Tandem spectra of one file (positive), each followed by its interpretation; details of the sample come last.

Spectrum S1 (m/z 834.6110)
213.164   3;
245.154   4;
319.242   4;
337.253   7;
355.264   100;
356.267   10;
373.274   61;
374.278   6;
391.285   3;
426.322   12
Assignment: The ion is C48H84NO10+. (p = 0.95). Observed at 258 s.
Annotated peaks: 426.322 C24H44NO5+ | 373.274 C24H37O3+ | 355.264 C24H35O2+ | 337.253 C24H33O+ | 245.154 C16H21O2+

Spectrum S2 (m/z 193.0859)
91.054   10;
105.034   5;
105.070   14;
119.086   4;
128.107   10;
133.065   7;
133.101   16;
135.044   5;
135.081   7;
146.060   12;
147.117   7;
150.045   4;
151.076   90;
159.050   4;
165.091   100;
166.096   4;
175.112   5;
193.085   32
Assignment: The ion is C11H13O3+. (p = 1.00). Observed at 258 s.
Annotated peaks: 193.085 precursor | 165.091 C10H13O2+ loss of CO | 151.076 C9H11O2+ loss of C2H2O | 135.081 C9H11O+ loss of C2H2O2 | 135.044 C8H7O2+ loss of C3H6O | 133.065 C9H9O+ loss of C2H4O2 | 119.086 C9H11+ loss of C2H2O3 | 105.070 C8H9+ loss of C3H4O3 | 105.034 C7H5O+ loss of C4H8O2 | 91.054 C7H7+ loss of C4H6O3

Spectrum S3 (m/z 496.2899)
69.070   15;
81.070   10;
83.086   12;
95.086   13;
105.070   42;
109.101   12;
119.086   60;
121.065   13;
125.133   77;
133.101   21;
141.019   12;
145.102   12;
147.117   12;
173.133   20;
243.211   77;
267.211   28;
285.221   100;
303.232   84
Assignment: Ion C26H42NO8+, likely [M+NH4]+ of C26H38O8; structure open. (p = 0.95). Observed at 260 s.
Annotated peaks: 303.232 C20H31O2+ loss of C6H11NO6 | 285.221 C20H29O+ | 267.211 C20H27+ | 243.211 C18H27+ | 173.133 C13H17+ | 147.117 C11H15+ | 145.102 C11H13+ | 141.019 C6H5O4+ | 133.101 C10H13+ | 125.133 C9H17+ | 121.065 C8H9O+ | 119.086 C9H11+ | 109.101 C8H13+ | 105.070 C8H9+ | 95.086 C7H11+ | 83.086 C6H11+ | 81.070 C6H9+ | 69.070 C5H9+

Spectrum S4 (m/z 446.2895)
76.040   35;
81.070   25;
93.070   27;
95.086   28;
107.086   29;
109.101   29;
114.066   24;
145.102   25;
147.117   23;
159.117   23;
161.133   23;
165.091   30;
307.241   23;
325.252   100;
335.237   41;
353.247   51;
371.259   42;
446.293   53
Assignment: Ion C26H40NO5+, likely [M+H]+ of C26H39NO5; structure open. Class: Steroids and steroid derivatives. (p = 0.84). Observed at 261 s.
Annotated peaks: 446.293 precursor | 371.259 C24H35O3+ loss of C2H5NO2 | 353.247 C24H33O2+ loss of C2H7NO3 | 335.237 C24H31O+ loss of C2H9NO4 | 325.252 C23H33O+ loss of C3H7NO4 | 307.241 C23H31+ loss of C3H9NO5 | 165.091 C10H13O2+ | 161.133 C12H17+ | 159.117 C12H15+ | 147.117 C11H15+ | 145.102 C11H13+ | 109.101 C8H13+ | 107.086 C8H11+ | 95.086 C7H11+ | 93.070 C7H9+ | 81.070 C6H9+ | 76.040 C2H6NO2+

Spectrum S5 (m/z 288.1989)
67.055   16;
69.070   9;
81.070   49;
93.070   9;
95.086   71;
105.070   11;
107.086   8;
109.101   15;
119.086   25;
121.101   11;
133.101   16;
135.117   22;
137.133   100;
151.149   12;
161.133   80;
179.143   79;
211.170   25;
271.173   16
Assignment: Ion formula probably C15H30NO2S+. (p = 0.59). Observed at 262 s.
Annotated peaks: 271.173 C15H27O2S+ loss of NH3 | 211.170 C13H23O2+ loss of C2H7NS | 179.143 C12H19O+ loss of C3H11NOS | 161.133 C12H17+ loss of C3H13NO2S | 151.149 C11H19+ loss of C4H11NO2S | 137.133 C10H17+ loss of C5H13NO2S | 135.117 C10H15+ loss of C5H15NO2S | 133.101 C10H13+ loss of C5H17NO2S | 121.101 C9H13+ loss of C6H17NO2S | 119.086 C9H11+ loss of C6H19NO2S | 109.101 C8H13+ loss of C7H17NO2S | 107.086 C8H11+ loss of C7H19NO2S | 105.070 C8H9+ loss of C7H21NO2S | 95.086 C7H11+ loss of C8H19NO2S | 93.070 C7H9+ loss of C8H21NO2S | 81.070 C6H9+ | 69.070 C5H9+ | 67.055 C5H7+

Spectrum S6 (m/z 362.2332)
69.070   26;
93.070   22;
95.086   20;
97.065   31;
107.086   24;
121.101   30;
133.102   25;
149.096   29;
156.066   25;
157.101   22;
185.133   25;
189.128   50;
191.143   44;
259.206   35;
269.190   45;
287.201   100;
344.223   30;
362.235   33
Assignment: Ion C21H32NO4+, likely [M+H]+ of C21H31NO4; structure open. (p = 0.82). Observed at 262 s.
Annotated peaks: 362.235 precursor | 344.223 C21H30NO3+ loss of H2O | 287.201 C19H27O2+ loss of C2H5NO2 | 269.190 C19H25O+ loss of C2H7NO3 | 259.206 C18H27O+ loss of C3H5NO3 | 191.143 C13H19O+ loss of C8H13NO3 | 189.128 C13H17O+ loss of C8H15NO3 | 185.133 C14H17+ loss of C7H15NO4 | 157.101 C12H13+ | 156.066 C7H10NO3+ | 149.096 C10H13O+ | 133.102 C10H13+ | 121.101 C9H13+ | 107.086 C8H11+ | 97.065 C6H9O+ | 95.086 C7H11+ | 93.070 C7H9+ | 69.070 C5H9+

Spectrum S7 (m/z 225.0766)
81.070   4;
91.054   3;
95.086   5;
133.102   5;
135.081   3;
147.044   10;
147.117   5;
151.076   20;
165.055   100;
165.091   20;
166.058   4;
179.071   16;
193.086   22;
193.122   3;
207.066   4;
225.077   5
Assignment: The ion is C11H13O5+. (p = 0.99). Observed at 263 s.
Annotated peaks: 225.077 precursor | 179.071 C10H11O3+ loss of CH2O2 | 165.055 C9H9O3+ loss of C2H4O2 | 151.076 C9H11O2+ loss of C2H2O3 | 147.044 C9H7O2+ loss of C2H6O3 | 95.086 C7H11+ loss of C4H2O5

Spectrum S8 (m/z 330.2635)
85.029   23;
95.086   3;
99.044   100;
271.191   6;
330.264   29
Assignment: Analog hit: CAR 10:0 | [M+H]+ | delta +14.0157 | +CH2. (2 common, 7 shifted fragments) Formula C18H35NO4, [M+H]+. The link is tentative. Observed at 264 s.
Annotated peaks: 330.264 precursor | 99.044 C5H7O2+ | 95.086 C7H11+ | 85.029 C4H5O2+

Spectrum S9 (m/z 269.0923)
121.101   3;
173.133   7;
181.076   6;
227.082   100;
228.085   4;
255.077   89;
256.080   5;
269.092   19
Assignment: Ion C15H13N2O3+, likely [M+H]+ of C15H12N2O3; structure open. (p = 0.97). Observed at 267 s.
Annotated peaks: 269.092 precursor | 255.077 C14H11N2O3+ loss of CH2 | 227.082 C13H11N2O2+ loss of C2H2O | 181.076 C12H9N2+ loss of C3H4O3
Chance of each structure for C15H12N2O3 [M+H]+: 0.25 COC(=O)c1cc2c([nH]c3ccccc32)c(C(C)=O)n1 | 0.05 COC(=O)c1cc2c([nH]c3ccccc32)c(C=CO)n1 (in silico) | 0.05 COC(=O)c1nc(C=O)c2[nH]c3ccccc3c2c1C | 0.65 other

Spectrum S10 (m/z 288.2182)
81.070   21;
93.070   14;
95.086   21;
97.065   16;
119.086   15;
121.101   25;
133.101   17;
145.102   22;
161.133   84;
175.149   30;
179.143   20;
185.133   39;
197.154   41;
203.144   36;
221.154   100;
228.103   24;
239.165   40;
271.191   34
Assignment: Ion C15H30NO4+, likely [M+NH4]+ of C15H26O4; structure open. (p = 0.96). Observed at 268 s.
Annotated peaks: 271.191 C15H27O4+ loss of NH3 | 239.165 C14H23O3+ loss of CH7NO | 221.154 C14H21O2+ loss of CH9NO2 | 203.144 C14H19O+ loss of CH11NO3 | 197.154 C12H21O2+ loss of C3H9NO2 | 185.133 C14H17+ loss of CH13NO4 | 179.143 C12H19O+ loss of C3H11NO3 | 175.149 C13H19+ loss of C2H11NO4 | 161.133 C12H17+ loss of C3H13NO4 | 145.102 C11H13+ loss of C4H17NO4 | 133.101 C10H13+ loss of C5H17NO4 | 121.101 C9H13+ loss of C6H17NO4 | 119.086 C9H11+ loss of C6H19NO4 | 97.065 C6H9O+ loss of C9H21NO3 | 95.086 C7H11+ loss of C8H19NO4 | 93.070 C7H9+ loss of C8H21NO4 | 81.070 C6H9+

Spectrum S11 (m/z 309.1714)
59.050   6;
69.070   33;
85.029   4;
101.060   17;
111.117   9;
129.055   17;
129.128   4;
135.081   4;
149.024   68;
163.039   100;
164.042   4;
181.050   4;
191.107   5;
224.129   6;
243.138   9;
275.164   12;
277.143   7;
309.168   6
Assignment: Ion C17H25O5+, likely [M+H]+ of C17H24O5; structure open. Class: Benzene and substituted derivatives. (p = 0.96). Observed at 270 s.
Annotated peaks: 309.168 precursor | 277.143 C16H21O4+ loss of CH4O | 243.138 C16H19O2+ loss of CH6O3 | 191.107 C12H15O2+ loss of C5H10O3 | 181.050 C9H9O4+ loss of C8H16O | 163.039 C9H7O3+ loss of C8H18O2 | 149.024 C8H5O3+ loss of C9H20O2 | 135.081 C9H11O+ loss of C8H14O4 | 129.055 C6H9O3+ loss of C11H16O2 | 111.117 C8H15+ loss of C9H10O5 | 101.060 C5H9O2+ | 85.029 C4H5O2+ | 69.070 C5H9+ | 59.050 C3H7O+

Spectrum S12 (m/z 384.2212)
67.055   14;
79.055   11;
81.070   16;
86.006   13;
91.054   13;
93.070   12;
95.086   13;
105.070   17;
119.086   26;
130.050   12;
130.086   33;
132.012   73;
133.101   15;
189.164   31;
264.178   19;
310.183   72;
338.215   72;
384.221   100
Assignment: Ion C20H34NO4S+, likely [M+H]+ of C20H33NO4S; structure open. (p = 0.96). Observed at 272 s.
Annotated peaks: 384.221 precursor | 338.215 C19H32NO2S+ loss of CH2O2 | 310.183 C17H28NO2S+ loss of C3H6O2 | 264.178 C16H26NS+ loss of C4H8O4 | 189.164 C14H21+ loss of C6H13NO4S | 133.101 C10H13+ | 132.012 C4H6NO2S+ | 130.086 C6H12NO2+ | 130.050 C5H8NO3+ | 119.086 C9H11+ | 105.070 C8H9+ | 95.086 C7H11+ | 93.070 C7H9+ | 91.054 C7H7+ | 86.006 C3H4NS+ | 81.070 C6H9+ | 79.055 C6H7+ | 67.055 C5H7+

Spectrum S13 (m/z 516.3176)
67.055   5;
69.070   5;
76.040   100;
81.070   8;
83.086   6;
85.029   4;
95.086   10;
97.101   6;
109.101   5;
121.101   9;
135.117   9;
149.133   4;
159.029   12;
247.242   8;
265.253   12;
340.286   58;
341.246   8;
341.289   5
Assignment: The ion is C26H46NO9+. (p = 0.99). Observed at 274 s.
Annotated peaks: 341.246 C23H33O2+ loss of C3H13NO7 | 340.286 C20H38NO3+ loss of C6H8O6 | 265.253 C18H33O+ | 247.242 C18H31+ | 159.029 C6H7O5+ | 149.133 C11H17+ | 135.117 C10H15+ | 121.101 C9H13+ | 109.101 C8H13+ | 97.101 C7H13+ | 95.086 C7H11+ | 83.086 C6H11+ | 81.070 C6H9+ | 76.040 C2H6NO2+ | 69.070 C5H9+ | 67.055 C5H7+

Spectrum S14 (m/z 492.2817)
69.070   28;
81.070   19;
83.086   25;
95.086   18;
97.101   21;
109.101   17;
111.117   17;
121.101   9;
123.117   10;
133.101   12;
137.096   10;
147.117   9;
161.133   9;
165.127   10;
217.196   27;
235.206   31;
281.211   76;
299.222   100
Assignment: Ion C23H42NO10+, likely [M+NH4]+ of C23H38O10; structure open. (p = 0.99). Observed at 277 s.
Annotated peaks: 299.222 C17H31O4+ loss of C6H11NO6 | 281.211 C17H29O3+ | 235.206 C16H27O+ | 217.196 C16H25+ | 165.127 C11H17O+ | 161.133 C12H17+ | 147.117 C11H15+ | 137.096 C9H13O+ | 133.101 C10H13+ | 123.117 C9H15+ | 121.101 C9H13+ | 111.117 C8H15+ | 109.101 C8H13+ | 97.101 C7H13+ | 95.086 C7H11+ | 83.086 C6H11+ | 81.070 C6H9+ | 69.070 C5H9+

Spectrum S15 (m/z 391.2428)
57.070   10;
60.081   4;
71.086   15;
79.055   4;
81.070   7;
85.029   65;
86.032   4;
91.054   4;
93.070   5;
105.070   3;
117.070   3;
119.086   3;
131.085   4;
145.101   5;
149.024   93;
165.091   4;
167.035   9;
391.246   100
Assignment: Ion C21H36NaO5+, likely [M+Na]+ of C21H36O5; structure open. (p = 0.95). Observed at 277 s.
Annotated peaks: 391.246 precursor | 167.035 C8H7O4+ | 165.091 C10H13O2+ | 149.024 C8H5O3+ | 145.101 C11H13+ | 93.070 C7H9+ | 85.029 C4H5O2+ | 81.070 C6H9+ | 79.055 C6H7+ | 71.086 C5H11+ | 57.070 C4H9+

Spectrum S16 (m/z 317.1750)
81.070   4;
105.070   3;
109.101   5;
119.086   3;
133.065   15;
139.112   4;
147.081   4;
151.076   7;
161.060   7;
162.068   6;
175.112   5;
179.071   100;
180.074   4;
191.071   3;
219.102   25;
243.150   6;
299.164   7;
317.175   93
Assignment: The ion is C19H25O4+. (p = 0.99). Observed at 278 s.
Annotated peaks: 317.175 precursor | 299.164 C19H23O3+ loss of H2O | 219.102 C13H15O3+ loss of C6H10O | 179.071 C10H11O3+ loss of C9H14O | 175.112 C12H15O+ loss of C7H10O3 | 161.060 C10H9O2+ loss of C9H16O2 | 151.076 C9H11O2+ loss of C10H14O2 | 147.081 C10H11O+ loss of C9H14O3 | 133.065 C9H9O+ loss of C10H16O3 | 109.101 C8H13+ | 81.070 C6H9+

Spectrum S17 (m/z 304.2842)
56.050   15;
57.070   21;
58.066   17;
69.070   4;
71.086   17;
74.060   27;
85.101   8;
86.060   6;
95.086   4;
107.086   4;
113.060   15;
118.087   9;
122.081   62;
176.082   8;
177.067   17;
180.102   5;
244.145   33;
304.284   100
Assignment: The ion is C17H38NO3+. (p = 0.92). Observed at 280 s.
Annotated peaks: 304.284 precursor | 122.081 C4H12NO3+ loss of C13H26 | 118.087 C5H12NO2+ loss of C12H26O | 113.060 C6H9O2+ loss of C11H29NO | 107.086 C8H11+ loss of C9H27NO3 | 95.086 C7H11+ | 86.060 C4H8NO+ | 85.101 C6H13+ | 74.060 C3H8NO+ | 71.086 C5H11+ | 69.070 C5H9+ | 58.066 C3H8N+ | 57.070 C4H9+ | 56.050 C3H6N+
Chance of each structure for C17H38NO3 [M]+: 0.13 CCCCCCCCCCCCC[N+](O)(CCO)CCO (in silico) | 0.87 other

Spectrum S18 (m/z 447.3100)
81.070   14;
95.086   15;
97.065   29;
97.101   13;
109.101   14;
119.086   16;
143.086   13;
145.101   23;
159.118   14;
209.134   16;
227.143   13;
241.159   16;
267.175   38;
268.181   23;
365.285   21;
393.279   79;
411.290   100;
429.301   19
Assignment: Ion C27H43O5+, likely [M+H]+ of C27H42O5; structure open. Class: Steroids and steroid derivatives. (p = 0.82). Observed at 280 s.
Annotated peaks: 429.301 C27H41O4+ loss of H2O | 411.290 C27H39O3+ loss of 2 H2O | 393.279 C27H37O2+ loss of 3 H2O | 365.285 C26H37O+ loss of CH6O4 | 268.181 C19H24O+• | 241.159 C17H21O+ | 227.143 C16H19O+ | 209.134 C16H17+ | 159.118 C12H15+ | 145.101 C11H13+ | 143.086 C11H11+ | 119.086 C9H11+ | 109.101 C8H13+ | 97.101 C7H13+ | 97.065 C6H9O+ | 95.086 C7H11+ | 81.070 C6H9+
Chance of each structure for C27H42O5 [M+H]+: 0.35 7alpha,12alpha-dihydroxy-3-oxocholest-4-en-27-oic acid, CC(CCCC(C)C1CCC2C3C(O)CC4=CC(=O)CCC4(C)C3CC(O)C12C)C(=O)O | 0.07 CC(CCC(O)C(C)C(=O)O)C1CCC2C3C(O)CC4=CC(=O)CCC4(C)C3CCC12C | 0.58 other

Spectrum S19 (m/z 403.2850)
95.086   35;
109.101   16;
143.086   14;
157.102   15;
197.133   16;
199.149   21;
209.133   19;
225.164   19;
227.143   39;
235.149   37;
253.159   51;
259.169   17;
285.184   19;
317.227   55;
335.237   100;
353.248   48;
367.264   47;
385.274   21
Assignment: The ion is C25H39O4+. Class: Steroids and steroid derivatives. (p = 0.99). Observed at 281 s.
Annotated peaks: 385.274 C25H37O3+ loss of H2O | 367.264 C25H35O2+ loss of 2 H2O | 353.248 C24H33O2+ loss of CH6O2 | 335.237 C24H31O+ loss of CH8O3 | 317.227 C24H29+ loss of CH10O4 | 285.184 C19H25O2+ loss of C6H14O2 | 259.169 C17H23O2+ loss of C8H16O2 | 227.143 C16H19O+ loss of C9H20O3 | 225.164 C17H21+ loss of C8H18O4 | 209.133 C16H17+ loss of C9H22O4 | 199.149 C15H19+ | 197.133 C15H17+ | 157.102 C12H13+ | 143.086 C11H11+ | 109.101 C8H13+ | 95.086 C7H11+

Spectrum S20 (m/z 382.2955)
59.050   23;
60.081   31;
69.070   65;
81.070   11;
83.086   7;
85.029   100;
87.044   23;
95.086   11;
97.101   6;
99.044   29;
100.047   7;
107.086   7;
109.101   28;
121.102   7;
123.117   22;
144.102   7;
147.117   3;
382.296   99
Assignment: Level 3: related to CAR 18:2, with -C3H6 (-42.0470 Da). (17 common, 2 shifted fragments) That gives C22H39NO4 ([M+H]+). The link is tentative. Observed at 285 s.
Annotated peaks: 382.296 precursor | 147.117 C11H15+ | 144.102 C7H14NO2+ | 123.117 C9H15+ | 121.102 C9H13+ | 109.101 C8H13+ | 97.101 C7H13+ | 95.086 C7H11+ | 85.029 C4H5O2+ | 83.086 C6H11+ | 81.070 C6H9+ | 69.070 C5H9+ | 60.081 C3H10N+

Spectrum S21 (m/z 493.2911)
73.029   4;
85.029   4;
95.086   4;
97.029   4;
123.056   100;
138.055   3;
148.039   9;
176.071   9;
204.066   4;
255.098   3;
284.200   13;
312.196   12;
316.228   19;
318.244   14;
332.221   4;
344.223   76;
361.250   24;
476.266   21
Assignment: The ion is C26H41N2O7+. (p = 0.96). Observed at 288 s.
Annotated peaks: 476.266 C26H38NO7+ loss of NH3 | 361.250 C21H33N2O3+ loss of C5H8O4 | 344.223 C21H30NO3+ loss of C5H11NO4 | 318.244 C20H32NO2+ loss of C6H9NO5 | 316.228 C20H30NO2+ loss of C6H11NO5 | 312.196 C20H26NO2+ loss of C6H15NO5 | 284.200 C19H26NO+ | 176.071 C10H10NO2+ | 148.039 C8H6NO2+ | 123.056 C6H7N2O+ | 73.029 C3H5O2+

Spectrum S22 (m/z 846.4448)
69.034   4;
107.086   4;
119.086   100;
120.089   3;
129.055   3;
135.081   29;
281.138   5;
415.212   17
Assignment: No annotation. Observed at 291 s.

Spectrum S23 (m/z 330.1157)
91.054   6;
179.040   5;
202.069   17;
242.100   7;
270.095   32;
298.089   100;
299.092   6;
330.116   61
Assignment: Ion C18H20NO3S+, likely [M+H]+ of C18H19NO3S; structure open. (p = 0.97). Observed at 291 s.
Annotated peaks: 330.116 precursor | 298.089 C17H16NO2S+ loss of CH4O | 270.095 C16H16NOS+ loss of C2H4O2 | 242.100 C15H16NS+ loss of C3H4O3 | 202.069 C12H12NS+ loss of C6H8O3 | 91.054 C7H7+

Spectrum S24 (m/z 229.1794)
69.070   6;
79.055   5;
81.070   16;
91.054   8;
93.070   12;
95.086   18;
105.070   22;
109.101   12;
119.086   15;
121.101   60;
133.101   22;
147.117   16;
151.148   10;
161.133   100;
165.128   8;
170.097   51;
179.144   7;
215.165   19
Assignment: Ion C13H25O3+, likely [M+H]+ of C13H24O3; structure open. (p = 0.95). Observed at 293 s.
Annotated peaks: 215.165 C12H23O3+ loss of CH2 | 179.144 C12H19O+ loss of CH6O2 | 165.128 C11H17O+ loss of C2H8O2 | 161.133 C12H17+ loss of CH8O3 | 151.148 C11H19+ loss of C2H6O3 | 147.117 C11H15+ loss of C2H10O3 | 133.101 C10H13+ loss of C3H12O3 | 121.101 C9H13+ loss of C4H12O3 | 119.086 C9H11+ loss of C4H14O3 | 109.101 C8H13+ loss of C5H12O3 | 105.070 C8H9+ loss of C5H16O3 | 95.086 C7H11+ loss of C6H14O3 | 93.070 C7H9+ loss of C6H16O3 | 91.054 C7H7+ loss of C6H18O3 | 81.070 C6H9+ loss of C7H16O3 | 79.055 C6H7+ loss of C7H18O3 | 69.070 C5H9+ loss of C8H16O3
Chance of each structure for C13H24O3 [M+H]+: 0.34 methyl 11-oxododecanoate, COC(=O)CCCCCCCCCC(C)=O | 0.66 other

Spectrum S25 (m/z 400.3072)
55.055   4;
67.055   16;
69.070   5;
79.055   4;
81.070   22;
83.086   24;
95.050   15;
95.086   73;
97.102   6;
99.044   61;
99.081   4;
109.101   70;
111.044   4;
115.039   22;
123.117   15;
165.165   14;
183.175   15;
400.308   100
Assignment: The ion is C22H42NO5+. (p = 0.94). Observed at 293 s.
Annotated peaks: 400.308 precursor | 183.175 C12H23O+ | 165.165 C12H21+ | 123.117 C9H15+ | 115.039 C5H7O3+ | 111.044 C6H7O2+ | 109.101 C8H13+ | 99.081 C6H11O+ | 99.044 C5H7O2+ | 97.102 C7H13+ | 95.086 C7H11+ | 95.050 C6H7O+ | 83.086 C6H11+ | 81.070 C6H9+ | 79.055 C6H7+ | 69.070 C5H9+ | 67.055 C5H7+ | 55.055 C4H7+

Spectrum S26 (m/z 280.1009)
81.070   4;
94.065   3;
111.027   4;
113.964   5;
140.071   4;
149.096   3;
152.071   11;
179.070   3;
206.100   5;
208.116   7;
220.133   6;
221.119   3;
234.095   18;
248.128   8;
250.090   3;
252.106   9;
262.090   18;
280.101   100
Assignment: Ion formula probably C14H18NO3S+. (p = 0.63). Observed at 294 s.
Annotated peaks: 280.101 precursor | 262.090 C14H16NO2S+ loss of H2O | 252.106 C13H18NO2S+ loss of CO | 250.090 C13H16NO2S+ loss of CH2O | 248.128 C14H18NO3+ loss of S | 234.095 C13H16NOS+ loss of CH2O2 | 220.133 C13H18NO2+ loss of COS | 208.116 C12H18NS+ loss of C2O3 | 206.100 C12H16NS+ loss of C2H2O3 | 179.070 C10H11O3+ loss of C4H7NS | 152.071 C8H10NO2+ loss of C6H8OS | 149.096 C10H13O+ loss of C4H5NO2S | 140.071 C7H10NO2+ loss of C7H8OS | 113.964 C3NO2S+ loss of C11H18O | 111.027 C6H7S+ loss of C8H11NO3 | 94.065 C6H8N+ loss of C8H10O3S | 81.070 C6H9+ loss of C8H9NO3S

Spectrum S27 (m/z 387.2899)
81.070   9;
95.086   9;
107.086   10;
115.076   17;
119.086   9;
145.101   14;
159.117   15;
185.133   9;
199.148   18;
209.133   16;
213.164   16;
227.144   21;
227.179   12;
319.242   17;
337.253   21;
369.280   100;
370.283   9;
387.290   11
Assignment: The ion is C25H39O3+. Class: Steroids and steroid derivatives. May be an in-source fragment. (p = 1.00). Observed at 295 s.
Annotated peaks: 387.290 precursor | 369.280 C25H37O2+ loss of H2O | 337.253 C24H33O+ loss of CH6O2 | 319.242 C24H31+ loss of CH8O3 | 227.179 C17H23+ loss of C8H16O3 | 227.144 C16H19O+ loss of C9H20O2 | 213.164 C16H21+ loss of C9H18O3 | 209.133 C16H17+ loss of C9H22O3 | 199.148 C15H19+ loss of C10H20O3 | 185.133 C14H17+ | 159.117 C12H15+ | 145.101 C11H13+ | 119.086 C9H11+ | 115.076 C6H11O2+ | 107.086 C8H11+ | 95.086 C7H11+ | 81.070 C6H9+

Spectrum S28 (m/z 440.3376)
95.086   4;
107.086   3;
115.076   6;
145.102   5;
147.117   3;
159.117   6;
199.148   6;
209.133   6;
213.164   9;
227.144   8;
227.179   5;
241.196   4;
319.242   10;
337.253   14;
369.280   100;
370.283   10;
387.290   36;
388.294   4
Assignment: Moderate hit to Cholic Acid, Methyl Ester, C1(C(C)CCC(=O)OC)CCC2C3C(O)CC4CC(O)CCC4(C)C3CC(O)C12C; C25H42O5 as [M+NH4]+. The formula is firmer than the structure. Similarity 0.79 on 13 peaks. Observed at 295 s.
Annotated peaks: 387.290 C25H39O3+ loss of 2 H2O + NH3 | 369.280 C25H37O2+ loss of H9NO3 | 337.253 C24H33O+ loss of CH13NO4 | 241.196 C18H25+ loss of C7H21NO5 | 213.164 C16H21+ | 209.133 C16H17+ | 199.148 C15H19+ | 159.117 C12H15+ | 115.076 C6H11O2+

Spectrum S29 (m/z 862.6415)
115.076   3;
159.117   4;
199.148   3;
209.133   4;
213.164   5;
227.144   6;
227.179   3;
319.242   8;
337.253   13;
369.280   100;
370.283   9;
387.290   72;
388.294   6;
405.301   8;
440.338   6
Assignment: The ion is C50H88NO10+. This ion alone may not settle the call. (p = 0.94). Observed at 295 s.
Annotated peaks: 440.338 C25H46NO5+ | 405.301 C25H41O4+ | 387.290 C25H39O3+ | 369.280 C25H37O2+ | 337.253 C24H33O+ | 319.242 C24H31+ | 227.144 C16H19O+ | 213.164 C16H21+ | 159.117 C12H15+

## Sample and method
Organism: Homo sapiens
MS platform: Q Exactive
Preparation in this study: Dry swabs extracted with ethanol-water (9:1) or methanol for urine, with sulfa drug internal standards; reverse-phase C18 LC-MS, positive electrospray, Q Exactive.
Sample metadata: clinical group: healthy; material: urine; extract: methanol; method: C18 positive ESI, Q Exactive
Title: Amerindians UrbanizationGradient
